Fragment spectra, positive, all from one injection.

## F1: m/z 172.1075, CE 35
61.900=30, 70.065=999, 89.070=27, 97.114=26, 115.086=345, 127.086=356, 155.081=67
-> The ion is C7H14N3O2+. (p = 1.00). Elutes at 569 s.
Fragment ions: m/z 155.081 C7H11N2O2+ loss of NH3 | m/z 127.086 C6H11N2O+ loss of CH3NO | m/z 115.086 C5H11N2O+ loss of C2H3NO | m/z 70.065 C4H8N+

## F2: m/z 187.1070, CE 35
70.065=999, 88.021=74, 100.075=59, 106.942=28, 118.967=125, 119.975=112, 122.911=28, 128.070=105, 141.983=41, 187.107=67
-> Ion C8H15N2O3+, likely [M+H]+ of C8H14N2O3; structure open. (p = 0.95). Elutes at 563 s.
Structure candidates for C8H14N2O3 [M+H]+, most likely first: H-pro-ala-oh, CC(NC(=O)C1CCCN1)C(=O)O (0.38) | Alanyl-proline, CC(N)C(=O)N1CCCC1C(=O)O (0.04) | none of these (0.58)
Fragment ions: m/z 187.107 C8H15N2O3+ (precursor) | m/z 128.070 C6H10NO2+ loss of C2H5NO | m/z 100.075 C5H10NO+ loss of C3H5NO2 | m/z 70.065 C4H8N+

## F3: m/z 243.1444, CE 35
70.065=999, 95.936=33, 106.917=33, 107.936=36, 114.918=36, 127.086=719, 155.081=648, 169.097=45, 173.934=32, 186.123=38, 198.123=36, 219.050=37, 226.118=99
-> Ion C10H19N4O3+, likely [M+H]+ of C10H18N4O3; structure open. (p = 0.99). Elutes at 565 s.
Structure candidates for C10H18N4O3 [M+H]+, most likely first: CC(NC(=O)C1CCCN1C(=O)CN)C(N)=O (in silico) (0.23) | none of these (0.77)
Fragment ions: m/z 226.118 C10H16N3O3+ loss of NH3 | m/z 169.097 C8H13N2O2+ loss of C2H6N2O | m/z 155.081 C7H11N2O2+ loss of C3H8N2O | m/z 127.086 C6H11N2O+ | m/z 70.065 C4H8N+

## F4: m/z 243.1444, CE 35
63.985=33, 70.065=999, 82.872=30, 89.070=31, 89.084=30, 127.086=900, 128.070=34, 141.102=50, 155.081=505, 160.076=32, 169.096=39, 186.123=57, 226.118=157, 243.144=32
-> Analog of H-Gly-Pro-Gly-NH2 (NCC(=O)N1CCCC1C(=O)NCC(N)=O); mass difference +14.0157, +CH2. Formula C10H18N4O3, [M+H]+. Reads as one more CH2 (methylated form or homolog). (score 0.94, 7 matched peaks). Elutes at 562 s.
Fragment ions: m/z 243.144 C10H19N4O3+ (precursor) | m/z 226.118 C10H16N3O3+ loss of NH3 | m/z 186.123 C8H16N3O2+ loss of C2H3NO | m/z 169.096 C8H13N2O2+ loss of C2H6N2O | m/z 155.081 C7H11N2O2+ loss of C3H8N2O | m/z 141.102 C7H13N2O+ | m/z 128.070 C6H10NO2+ | m/z 127.086 C6H11N2O+ | m/z 89.070 C3H9N2O+ | m/z 70.065 C4H8N+

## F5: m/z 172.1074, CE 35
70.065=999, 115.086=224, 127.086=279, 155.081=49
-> The ion is C7H14N3O2+. (p = 1.00). Elutes at 565 s.
Fragment ions: m/z 155.081 C7H11N2O2+ loss of NH3 | m/z 127.086 C6H11N2O+ loss of CH3NO | m/z 115.086 C5H11N2O+ loss of C2H3NO | m/z 70.065 C4H8N+

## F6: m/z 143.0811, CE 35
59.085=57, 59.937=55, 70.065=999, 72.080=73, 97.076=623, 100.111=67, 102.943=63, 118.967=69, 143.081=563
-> The ion is C6H11N2O2+. Likely class: Carboxylic acids and derivatives. (p = 1.00). Elutes at 562 s.
Fragment ions: m/z 143.081 C6H11N2O2+ (precursor) | m/z 97.076 C5H9N2+ loss of CH2O2 | m/z 72.080 C4H10N+ loss of C2HNO2 | m/z 70.065 C4H8N+ loss of C2H3NO2 | m/z 59.085 C4H11+ loss of C2N2O2

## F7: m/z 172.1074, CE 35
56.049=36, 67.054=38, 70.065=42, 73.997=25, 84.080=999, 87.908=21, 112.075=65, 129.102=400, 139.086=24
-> The ion is C7H14N3O2+. (p = 1.00). Elutes at 566 s.
Fragment ions: m/z 129.102 C6H13N2O+ loss of HNCO | m/z 112.075 C6H10NO+ loss of CH4N2O | m/z 84.080 C5H10N+ loss of C2H4N2O2 | m/z 70.065 C4H8N+

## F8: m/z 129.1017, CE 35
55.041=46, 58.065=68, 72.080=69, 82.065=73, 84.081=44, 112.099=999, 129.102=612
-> The ion is C6H13N2O+. (p = 0.99). Elutes at 562 s.
Structure candidates for C6H12N2O [M+H]+, most likely first: 1-oxido-4-aza-1-azoniabicyclo[2.2.2]octane, [O-][N+]12CCN(CC1)CC2 (0.13) | CC1=[N+]([O-])CCCN1C (in silico) (0.04) | none of these (0.83)
Fragment ions: m/z 129.102 C6H13N2O+ (precursor) | m/z 84.081 C5H10N+ loss of CH3NO | m/z 82.065 C5H8N+ loss of CH5NO | m/z 72.080 C4H10N+ loss of C2H3NO | m/z 58.065 C3H8N+ loss of C3H5NO

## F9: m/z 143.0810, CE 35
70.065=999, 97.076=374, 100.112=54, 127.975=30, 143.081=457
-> The ion is C6H11N2O2+. Likely class: Carboxylic acids and derivatives. (p = 1.00). Elutes at 565 s.
Fragment ions: m/z 143.081 C6H11N2O2+ (precursor) | m/z 97.076 C5H9N2+ loss of CH2O2 | m/z 70.065 C4H8N+ loss of C2H3NO2

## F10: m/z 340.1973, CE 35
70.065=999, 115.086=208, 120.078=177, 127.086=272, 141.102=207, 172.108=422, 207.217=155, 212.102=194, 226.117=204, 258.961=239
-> Ion C15H26N5O4+, likely [M+H]+ of C15H25N5O4; structure open. Likely class: Polypeptides. (p = 0.95). Elutes at 561 s.
Structure candidates for C15H25N5O4 [M+H]+, most likely first: CC(NC(=O)C1CCCN1)C(=O)NCC(=O)N1CCCC1C(N)=O (in silico) (0.15) | none of these (0.85)
Fragment ions: m/z 226.117 C10H16N3O3+ | m/z 212.102 C9H14N3O3+ | m/z 172.108 C7H14N3O2+ | m/z 141.102 C7H13N2O+ | m/z 127.086 C6H11N2O+ | m/z 115.086 C5H11N2O+ | m/z 70.065 C4H8N+

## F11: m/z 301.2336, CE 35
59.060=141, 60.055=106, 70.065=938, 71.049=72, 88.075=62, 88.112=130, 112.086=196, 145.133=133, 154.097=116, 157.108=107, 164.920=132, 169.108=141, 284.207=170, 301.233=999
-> Ion C13H29N6O2+, likely [M+H]+ of C13H28N6O2; structure open. Likely class: Carboxylic acids and derivatives. (p = 0.98). Elutes at 563 s.
Structure candidates for C13H28N6O2 [M+H]+, most likely first: CC(C)CCNC(=O)CNC(=O)C(N)CCCN=C(N)N (in silico) (0.09) | CCC(C)CNC(=O)CNC(=O)C(N)CCCN=C(N)N (in silico) (0.08) | none of these (0.83)
Fragment ions: m/z 301.233 C13H29N6O2+ (precursor) | m/z 284.207 C13H26N5O2+ loss of NH3 | m/z 169.108 C7H13N4O+ | m/z 157.108 C6H13N4O+ | m/z 154.097 C7H12N3O+ | m/z 145.133 C7H17N2O+ | m/z 112.086 C5H10N3+ | m/z 88.112 C5H14N+ | m/z 88.075 C4H10NO+ | m/z 71.049 C4H7O+ | m/z 70.065 C4H8N+ | m/z 59.060 C2H7N2+

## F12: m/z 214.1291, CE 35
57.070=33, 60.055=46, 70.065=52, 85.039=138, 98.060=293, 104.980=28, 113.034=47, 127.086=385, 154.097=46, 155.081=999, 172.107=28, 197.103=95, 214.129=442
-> Ion C8H16N5O2+, likely [M+H]+ of C8H15N5O2; structure open. Likely class: Carboxylic acids and derivatives. (p = 1.00). Elutes at 565 s.
Structure candidates for C8H15N5O2 [M+H]+, most likely first: 2-[3-[(2S)-3,6-dioxopiperazin-2-yl]propyl]guanidine, NC(N)=NCCCC1NC(=O)CNC1=O (0.46) | none of these (0.54)
Fragment ions: m/z 214.129 C8H16N5O2+ (precursor) | m/z 197.103 C8H13N4O2+ loss of NH3 | m/z 155.081 C7H11N2O2+ loss of CH5N3 | m/z 154.097 C7H12N3O+ loss of CH4N2O | m/z 127.086 C6H11N2O+ loss of C2H5N3O | m/z 113.034 C4H5N2O2+ | m/z 98.060 C5H8NO+ | m/z 85.039 C3H5N2O+ | m/z 70.065 C4H8N+

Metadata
Species: Homo sapiens
Acquired on: Obitrap ID-X Tribrid
Study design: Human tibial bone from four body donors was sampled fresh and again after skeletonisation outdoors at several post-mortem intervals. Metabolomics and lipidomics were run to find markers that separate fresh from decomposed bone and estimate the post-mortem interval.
Sample metadata: clinical group: deceased body donor; material: tibial bone; method: HILIC, positive ESI, metabolomics; decomposition stage: Fresh; time: 2-10 days (fresh, pre-placement)
Project: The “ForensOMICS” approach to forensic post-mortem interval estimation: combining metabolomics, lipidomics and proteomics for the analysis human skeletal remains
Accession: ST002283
